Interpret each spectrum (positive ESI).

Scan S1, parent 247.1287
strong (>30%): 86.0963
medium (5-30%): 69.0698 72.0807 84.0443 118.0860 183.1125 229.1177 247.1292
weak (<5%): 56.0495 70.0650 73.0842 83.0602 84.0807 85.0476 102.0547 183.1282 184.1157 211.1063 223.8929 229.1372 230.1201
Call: C10H19N2O5+; most likely C10H18N2O5 as [M+H]+. No structure assigned. Class: Carboxylic acids and derivatives. Confidence 0.99. RT 66 s.
Ranked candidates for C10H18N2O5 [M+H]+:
  Ile-Asp, CCC(C)C(N)C(=O)NC(CC(=O)O)C(=O)O: 14%
  Leu-Asp, CC(C)CC(N)C(=O)NC(CC(=O)O)C(=O)O: 12%
  Asp-Ile, CCC(C)C(NC(=O)C(N)CC(=O)O)C(=O)O: 3%
  none of these: 71%
Peaks:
  247.1292 C10H19N2O5+ (precursor)
  183.1125 C9H15N2O2+ loss of CH2O2 + H2O
  118.0860 C5H12NO2+ loss of C5H7NO3
  86.0963 C5H12N+ loss of C5H7NO5
  84.0443 C4H6NO+ loss of C6H13NO4
  72.0807 C4H10N+ loss of C6H9NO5
  69.0698 C5H9+ loss of C5H10N2O5

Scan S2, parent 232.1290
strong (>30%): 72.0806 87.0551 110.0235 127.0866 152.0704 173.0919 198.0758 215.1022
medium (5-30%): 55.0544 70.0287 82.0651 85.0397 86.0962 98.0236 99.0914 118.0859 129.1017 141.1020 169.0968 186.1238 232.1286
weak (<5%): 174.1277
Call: C9H18N3O4+; most likely C9H17N3O4 as [M+H]+. No structure assigned. Confidence 0.99. RT 67 s.
Ranked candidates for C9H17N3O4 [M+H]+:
  Asn-Val, CC(C)C(NC(=O)C(N)CC(N)=O)C(=O)O: 32%
  none of these: 68%
Peaks:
  232.1286 C9H18N3O4+ (precursor)
  215.1022 C9H15N2O4+ loss of NH3
  186.1238 C8H16N3O2+ loss of CH2O2
  173.0919 C7H13N2O3+ loss of C2H5NO
  169.0968 C8H13N2O2+ loss of CH5NO2
  152.0704 C8H10NO2+ loss of CH8N2O2
  141.1020 C7H13N2O+ loss of C2H5NO3
  129.1017 C6H13N2O+ loss of C3H5NO3
  127.0866 C6H11N2O+ loss of C3H7NO3
  118.0859 C5H12NO2+ loss of C4H6N2O2
  110.0235 C5H4NO2+ loss of C4H14N2O2
  99.0914 C5H11N2+ loss of C4H7NO4
  98.0236 C4H4NO2+ loss of C5H14N2O2
  87.0551 C3H7N2O+ loss of C6H11NO3
  86.0962 C5H12N+ loss of C4H6N2O4
  85.0397 C3H5N2O+ loss of C6H13NO3
  82.0651 C5H8N+ loss of C4H10N2O4
  72.0806 C4H10N+ loss of C5H8N2O4
  70.0287 C3H4NO+ loss of C6H14N2O3
  55.0544 C4H7+ loss of C5H11N3O4

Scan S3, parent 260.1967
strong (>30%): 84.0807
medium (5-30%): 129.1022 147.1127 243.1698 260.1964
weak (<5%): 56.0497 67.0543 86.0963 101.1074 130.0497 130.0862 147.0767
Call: Putatively H-Lys-Leu-OH (C12H25N3O3, [M+H]+): CC(C)CC(NC(=O)C(N)CCCCN)C(=O)O Alternative with the same formula: Lysyl-Isoleucine (CCC(C)C(NC(=O)C(N)CCCCN)C(=O)O). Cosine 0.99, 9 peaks. RT 69 s.
Peaks:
  260.1964 C12H26N3O3+ (precursor)
  147.1127 C6H15N2O2+ loss of C6H11NO
  147.0767 C5H11N2O3+ loss of C7H15N
  130.0862 C6H12NO2+ loss of C6H14N2O
  130.0497 C5H8NO3+ loss of C7H18N2
  129.1022 C6H13N2O+ loss of C6H13NO2
  101.1074 C5H13N2+ loss of C7H13NO3
  86.0963 C5H12N+ loss of C7H14N2O3
  84.0807 C5H10N+ loss of C7H16N2O3
  67.0543 C5H7+ loss of C7H19N3O3
  56.0497 C3H6N+

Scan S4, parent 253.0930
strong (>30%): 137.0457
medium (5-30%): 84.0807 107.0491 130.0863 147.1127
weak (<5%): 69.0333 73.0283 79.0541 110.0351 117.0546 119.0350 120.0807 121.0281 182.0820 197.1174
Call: C10H12N4O4, [M+H]+: Deoxyinosine or an isomer (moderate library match). O=c1nc[nH]c2c1ncn2C1CC(O)C(CO)O1. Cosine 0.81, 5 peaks. RT 70 s.
Peaks:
  137.0457 C5H5N4O+ loss of C5H8O3
  117.0546 C5H9O3+ loss of C5H4N4O
  110.0351 C4H4N3O+ loss of C6H9NO3
  73.0283 C3H5O2+ loss of C7H8N4O2

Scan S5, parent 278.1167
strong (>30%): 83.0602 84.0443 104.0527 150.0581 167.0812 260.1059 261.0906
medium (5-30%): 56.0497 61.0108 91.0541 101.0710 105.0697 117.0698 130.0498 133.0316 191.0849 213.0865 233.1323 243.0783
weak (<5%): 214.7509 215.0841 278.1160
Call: C10H20N3O4S+; most likely C10H19N3O4S as [M+H]+. No structure assigned. Class: Carboxylic acids and derivatives. Confidence 0.99. RT 70 s.
Ranked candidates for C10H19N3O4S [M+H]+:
  Gln-Met, CSCCC(NC(=O)C(N)CCC(N)=O)C(=O)O: 45%
  none of these: 55%
Peaks:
  278.1160 C10H20N3O4S+ (precursor)
  261.0906 C10H17N2O4S+ loss of NH3
  260.1059 C10H18N3O3S+ loss of H2O
  191.0849 C7H15N2O2S+ loss of C3H5NO2
  167.0812 C8H11N2O2+ loss of C2H9NO2S
  150.0581 C5H12NO2S+ loss of C5H8N2O2
  133.0316 C5H9O2S+ loss of C5H11N3O2
  130.0498 C5H8NO3+ loss of C5H12N2OS
  117.0698 C9H9+ loss of CH11N3O4S
  105.0697 C8H9+ loss of C2H11N3O4S
  104.0527 C4H10NS+ loss of C6H10N2O4
  101.0710 C4H9N2O+ loss of C6H11NO3S
  91.0541 C7H7+ loss of C3H13N3O4S
  84.0443 C4H6NO+ loss of C6H14N2O3S
  83.0602 C4H7N2+ loss of C6H13NO4S
  61.0108 C2H5S+
  56.0497 C3H6N+

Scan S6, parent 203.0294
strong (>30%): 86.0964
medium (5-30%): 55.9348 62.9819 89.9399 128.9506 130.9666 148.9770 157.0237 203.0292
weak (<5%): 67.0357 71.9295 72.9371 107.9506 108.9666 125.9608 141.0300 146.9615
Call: Not annotated. RT 83 s.

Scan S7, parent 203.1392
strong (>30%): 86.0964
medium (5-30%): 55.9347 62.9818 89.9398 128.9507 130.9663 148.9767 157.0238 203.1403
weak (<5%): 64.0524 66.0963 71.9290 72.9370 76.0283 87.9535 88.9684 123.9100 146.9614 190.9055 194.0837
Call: C9H19N2O3+; most likely C9H18N2O3 as [M+H]+. No structure assigned. Class: Carboxylic acids and derivatives. Confidence 0.97. RT 85 s.
Ranked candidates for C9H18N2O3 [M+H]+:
  Leu-ala, CC(C)CC(N)C(=O)NC(C)C(=O)O: 16%
  H-ile-ala-oh, CCC(C)C(N)C(=O)NC(C)C(=O)O: 6%
  none of these: 78%
Peaks:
  203.1403 C9H19N2O3+ (precursor)
  86.0964 C5H12N+ loss of C4H7NO3

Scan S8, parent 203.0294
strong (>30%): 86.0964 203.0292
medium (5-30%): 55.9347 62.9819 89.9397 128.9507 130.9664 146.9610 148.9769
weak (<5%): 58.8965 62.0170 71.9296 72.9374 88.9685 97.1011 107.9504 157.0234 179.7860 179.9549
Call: Not annotated. RT 87 s.

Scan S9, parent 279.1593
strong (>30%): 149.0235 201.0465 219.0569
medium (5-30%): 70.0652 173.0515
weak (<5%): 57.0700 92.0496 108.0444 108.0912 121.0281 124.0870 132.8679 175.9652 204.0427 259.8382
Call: No confident match or formula. RT 94 s.

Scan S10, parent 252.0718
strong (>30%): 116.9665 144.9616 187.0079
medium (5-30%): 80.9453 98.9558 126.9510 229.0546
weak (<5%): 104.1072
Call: No annotation. RT 96 s.

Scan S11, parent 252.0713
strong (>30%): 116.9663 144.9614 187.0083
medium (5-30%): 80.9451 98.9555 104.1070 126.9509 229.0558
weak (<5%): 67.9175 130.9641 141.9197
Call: No annotation. RT 100 s.

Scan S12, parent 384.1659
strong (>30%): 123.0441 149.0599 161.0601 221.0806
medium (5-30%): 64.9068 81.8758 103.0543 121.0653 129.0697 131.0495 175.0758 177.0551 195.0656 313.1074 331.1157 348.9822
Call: C18H26NO8+; most likely C18H22O8 as [M+NH4]+. No structure assigned. Confidence 0.95. RT 111 s.
Peaks:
  313.1074 C18H17O5+ loss of H9NO3
  221.0806 C12H13O4+ loss of C6H13NO4
  195.0656 C10H11O4+ loss of C8H15NO4
  177.0551 C10H9O3+
  175.0758 C11H11O2+
  161.0601 C10H9O2+
  149.0599 C9H9O2+
  131.0495 C9H7O+
  129.0697 C10H9+
  123.0441 C7H7O2+
  121.0653 C8H9O+
  103.0543 C8H7+

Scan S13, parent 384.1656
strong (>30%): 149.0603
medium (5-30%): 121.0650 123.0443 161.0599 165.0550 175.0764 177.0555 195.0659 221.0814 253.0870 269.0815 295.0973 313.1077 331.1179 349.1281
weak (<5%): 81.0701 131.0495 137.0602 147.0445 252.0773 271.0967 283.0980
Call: C18H26NO8+; most likely C18H22O8 as [M+NH4]+. No structure assigned. Confidence 0.98. RT 150 s.
Peaks:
  349.1281 C18H21O7+ loss of H2O + NH3
  331.1179 C18H19O6+ loss of 2 H2O + NH3
  313.1077 C18H17O5+ loss of H9NO3
  295.0973 C18H15O4+ loss of H11NO4
  271.0967 C16H15O4+ loss of C2H11NO4
  269.0815 C16H13O4+ loss of C2H13NO4
  253.0870 C16H13O3+ loss of C2H13NO5
  221.0814 C12H13O4+ loss of C6H13NO4
  195.0659 C10H11O4+ loss of C8H15NO4
  177.0555 C10H9O3+
  175.0764 C11H11O2+
  165.0550 C9H9O3+
  161.0599 C10H9O2+
  149.0603 C9H9O2+
  137.0602 C8H9O2+
  123.0443 C7H7O2+
  121.0650 C8H9O+

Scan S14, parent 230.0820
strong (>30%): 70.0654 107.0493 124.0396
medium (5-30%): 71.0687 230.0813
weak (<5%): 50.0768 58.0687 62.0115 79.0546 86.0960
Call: C13H12NO3+; most likely C13H11NO3 as [M+H]+. No structure assigned. Confidence 0.92. RT 168 s.
Ranked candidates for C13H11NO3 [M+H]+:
  (2-hydroxyphenyl)methyl pyridine-3-carboxylate, O=C(OCc1ccccc1O)c1cccnc1: 17%
  none of these: 83%
Peaks:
  230.0813 C13H12NO3+ (precursor)
  124.0396 C6H6NO2+ loss of C7H6O
  107.0493 C7H7O+ loss of C6H5NO2
  79.0546 C6H7+ loss of C7H5NO3

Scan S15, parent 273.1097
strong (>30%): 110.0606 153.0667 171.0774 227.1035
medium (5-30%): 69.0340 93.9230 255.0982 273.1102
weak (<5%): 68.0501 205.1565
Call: C11H17N2O6+; most likely C11H16N2O6 as [M+H]+. No structure assigned. Confidence 0.94. RT 175 s.
Peaks:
  273.1102 C11H17N2O6+ (precursor)
  255.0982 C11H15N2O5+ loss of H2O
  227.1035 C10H15N2O4+ loss of CH2O2
  171.0774 C7H11N2O3+ loss of C4H6O3
  153.0667 C7H9N2O2+ loss of C4H8O4
  110.0606 C6H8NO+ loss of C5H9NO5
  69.0340 C4H5O+
  68.0501 C4H6N+

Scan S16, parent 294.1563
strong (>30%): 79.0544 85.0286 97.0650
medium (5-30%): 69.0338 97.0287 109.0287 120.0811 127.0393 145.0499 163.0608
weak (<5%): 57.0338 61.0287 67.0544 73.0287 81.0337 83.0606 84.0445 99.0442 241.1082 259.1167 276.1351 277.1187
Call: C12H24NO7+; most likely C12H20O7 as [M+NH4]+. No structure assigned. Confidence 0.99. RT 180 s.
Ranked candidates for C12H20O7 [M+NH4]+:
  O=C1CCC(OC2OC(CO)C(O)C(O)C2O)CC1: 7%
  OCC1OC(OC2CC=CCC2O)C(O)C(O)C1O (in silico): 6%
  none of these: 87%
Peaks:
  163.0608 C6H11O5+ loss of C6H13NO2
  145.0499 C6H9O4+ loss of C6H15NO3
  127.0393 C6H7O3+ loss of C6H17NO4
  109.0287 C6H5O2+ loss of C6H19NO5
  97.0650 C6H9O+ loss of C6H15NO6
  97.0287 C5H5O2+ loss of C7H19NO5
  85.0286 C4H5O2+
  79.0544 C6H7+
  69.0338 C4H5O+
  61.0287 C2H5O2+

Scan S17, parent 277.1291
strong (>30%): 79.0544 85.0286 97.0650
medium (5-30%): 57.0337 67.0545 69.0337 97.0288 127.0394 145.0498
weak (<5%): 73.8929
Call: Composition C12H21O7+; not identified further. Confidence 1.00. RT 182 s.
Peaks:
  145.0498 C6H9O4+ loss of C6H12O3
  127.0394 C6H7O3+ loss of C6H14O4
  97.0650 C6H9O+ loss of C6H12O6
  97.0288 C5H5O2+ loss of C7H16O5
  85.0286 C4H5O2+ loss of C8H16O5
  79.0544 C6H7+ loss of C6H14O7
  69.0337 C4H5O+
  67.0545 C5H7+
  57.0337 C3H5O+

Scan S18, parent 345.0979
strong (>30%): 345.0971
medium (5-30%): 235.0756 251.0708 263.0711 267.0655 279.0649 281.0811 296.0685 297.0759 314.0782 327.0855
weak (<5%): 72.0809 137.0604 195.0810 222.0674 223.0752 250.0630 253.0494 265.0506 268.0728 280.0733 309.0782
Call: Formula C18H16O7 ([M+H]+), rings plus double bonds: 11. No structure assigned. RT 187 s.
Peaks:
  345.0971 C18H17O7+ (precursor)
  314.0782 C17H14O6+•
  297.0759 C17H13O5+ loss of CH4O2
  296.0685 C17H12O5+•
  281.0811 C17H13O4+ loss of CH2O2 + H2O
  280.0733 C17H12O4+•
  279.0649 C17H11O4+ loss of CH6O3
  268.0728 C16H12O4+•
  267.0655 C16H11O4+ loss of C2H6O3
  265.0506 C16H9O4+ loss of C2H8O3
  263.0711 C17H11O3+ loss of CH6O4
  253.0494 C15H9O4+ loss of C3H8O3
  251.0708 C16H11O3+ loss of C2H6O4
  250.0630 C16H10O3+•
  235.0756 C16H11O2+ loss of C2H6O5
  223.0752 C15H11O2+ loss of C3H6O5
  222.0674 C15H10O2+•
  195.0810 C14H11O+ loss of C4H6O6
  137.0604 C8H9O2+

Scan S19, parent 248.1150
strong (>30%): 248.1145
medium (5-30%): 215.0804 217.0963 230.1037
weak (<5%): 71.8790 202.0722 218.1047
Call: C11H14N5O2+; most likely C11H13N5O2 as [M+H]+. No structure assigned. Confidence 0.76. RT 187 s.
Ranked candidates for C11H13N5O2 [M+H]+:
  CC(CO)c1cn2c3nc[nH]c3c(=O)n(C)c2n1 (in silico): 17%
  none of these: 83%
Peaks:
  248.1145 C11H14N5O2+ (precursor)
  230.1037 C11H12N5O+ loss of H2O
  218.1047 C10H12N5O+ loss of CH2O
  217.0963 C10H11N5O+•
  215.0804 C10H9N5O+•
  202.0722 C9H8N5O+ loss of C2H6O

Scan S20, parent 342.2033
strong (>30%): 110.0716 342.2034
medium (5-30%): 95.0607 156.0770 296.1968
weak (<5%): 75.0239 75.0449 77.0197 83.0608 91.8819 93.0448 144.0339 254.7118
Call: C16H28N3O5+; most likely C16H27N3O5 as [M+H]+. No structure assigned. Class: Carboxylic acids and derivatives. Confidence 0.87. RT 187 s.
Ranked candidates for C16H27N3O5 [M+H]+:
  O=C(CC(O)CCCCCCCO)NC(Cc1cnc[nH]1)C(=O)O (in silico): 16%
  none of these: 84%
Peaks:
  342.2034 C16H28N3O5+ (precursor)
  296.1968 C15H26N3O3+ loss of CH2O2
  156.0770 C6H10N3O2+ loss of C10H18O3
  110.0716 C5H8N3+
  95.0607 C5H7N2+

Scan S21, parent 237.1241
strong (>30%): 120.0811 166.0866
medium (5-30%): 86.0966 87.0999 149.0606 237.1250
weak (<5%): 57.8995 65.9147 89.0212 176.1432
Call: C12H17N2O3+; most likely C12H16N2O3 as [M+H]+. No structure assigned. Confidence 0.98. RT 191 s.
Ranked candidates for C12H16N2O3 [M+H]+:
  Ala-phe, CC(N)C(=O)NC(Cc1ccccc1)C(=O)O: 30%
  none of these: 70%
Peaks:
  237.1250 C12H17N2O3+ (precursor)
  166.0866 C9H12NO2+ loss of C3H5NO
  149.0606 C9H9O2+ loss of C3H8N2O
  120.0811 C8H10N+ loss of C4H7NO3
  86.0966 C5H12N+ loss of C7H5NO3

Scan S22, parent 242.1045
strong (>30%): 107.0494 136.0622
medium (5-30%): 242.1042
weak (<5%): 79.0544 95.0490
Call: C12H12N5O+; most likely C12H11N5O as [M+H]+. No structure assigned. Confidence 1.00. RT 192 s.
Peaks:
  242.1042 C12H12N5O+ (precursor)
  136.0622 C5H6N5+ loss of C7H6O
  107.0494 C7H7O+ loss of C5H5N5

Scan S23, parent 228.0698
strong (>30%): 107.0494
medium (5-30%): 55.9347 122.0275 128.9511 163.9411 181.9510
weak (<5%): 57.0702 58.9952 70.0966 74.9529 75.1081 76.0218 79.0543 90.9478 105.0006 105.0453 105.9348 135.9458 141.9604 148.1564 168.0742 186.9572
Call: C10H14NO3S+; most likely C10H13NO3S as [M+H]+. No structure assigned. Class: Carboxylic acids and derivatives. Confidence 0.99. RT 195 s.
Peaks:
  122.0275 C3H8NO2S+ loss of C7H6O
  107.0494 C7H7O+ loss of C3H7NO2S
  76.0218 C2H6NS+ loss of C8H8O3

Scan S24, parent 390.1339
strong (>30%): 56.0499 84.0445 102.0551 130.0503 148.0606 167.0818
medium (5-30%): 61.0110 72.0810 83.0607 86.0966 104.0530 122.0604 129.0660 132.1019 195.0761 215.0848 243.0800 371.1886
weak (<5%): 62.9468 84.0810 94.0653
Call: Composition C15H24N3O7S+; not identified further. Class: Polypeptides. Confidence 0.99. RT 196 s.
Ranked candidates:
  Glu-Met-Glu, CSCCC(NC(=O)C(N)CCC(=O)O)C(=O)NC(CCC(=O)O)C(=O)O as [M+H-H2O]+: 24%
  CSCCC(NC(=O)C1CCC(=O)N1)C(=O)NC(CCC(=O)O)C(=O)O as [M+H]+ (in silico): 13%
  none of these: 63%
Peaks:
  243.0800 C10H15N2O3S+ loss of C5H9NO4
  215.0848 C9H15N2O2S+ loss of C6H9NO5
  195.0761 C9H11N2O3+ loss of C6H13NO4S
  167.0818 C8H11N2O2+
  148.0606 C5H10NO4+
  132.1019 C6H14NO2+
  130.0503 C5H8NO3+
  129.0660 C5H9N2O2+
  122.0604 C7H8NO+
  104.0530 C4H10NS+
  102.0551 C4H8NO2+
  94.0653 C6H8N+
  86.0966 C5H12N+
  84.0810 C5H10N+
  84.0445 C4H6NO+
  83.0607 C4H7N2+
  72.0810 C4H10N+
  61.0110 C2H5S+
  56.0499 C3H6N+

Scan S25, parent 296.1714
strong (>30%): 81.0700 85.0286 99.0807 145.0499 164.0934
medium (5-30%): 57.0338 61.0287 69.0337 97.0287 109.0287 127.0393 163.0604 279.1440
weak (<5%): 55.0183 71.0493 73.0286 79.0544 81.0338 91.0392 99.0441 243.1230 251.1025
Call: C12H26NO7+; most likely C12H22O7 as [M+NH4]+. No structure assigned. Class: Organooxygen compounds. Confidence 0.99. RT 196 s.
Ranked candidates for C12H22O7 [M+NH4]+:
  OCC1OC(OC2CCCCC2O)C(O)C(O)C1O (in silico): 14%
  OCC1OC(OC2CCC(O)CC2)C(O)C(O)C1O: 10%
  none of these: 76%
Peaks:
  279.1440 C12H23O7+ loss of NH3
  163.0604 C6H11O5+ loss of C6H15NO2
  145.0499 C6H9O4+ loss of C6H17NO3
  127.0393 C6H7O3+ loss of C6H19NO4
  109.0287 C6H5O2+ loss of C6H21NO5
  99.0807 C6H11O+ loss of C6H15NO6
  97.0287 C5H5O2+ loss of C7H21NO5
  91.0392 C3H7O3+
  85.0286 C4H5O2+
  81.0700 C6H9+
  81.0338 C5H5O+
  69.0337 C4H5O+
  61.0287 C2H5O2+
  57.0338 C3H5O+

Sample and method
Organism or sample type: Mus musculus
Acquired on: Q Exactive
Data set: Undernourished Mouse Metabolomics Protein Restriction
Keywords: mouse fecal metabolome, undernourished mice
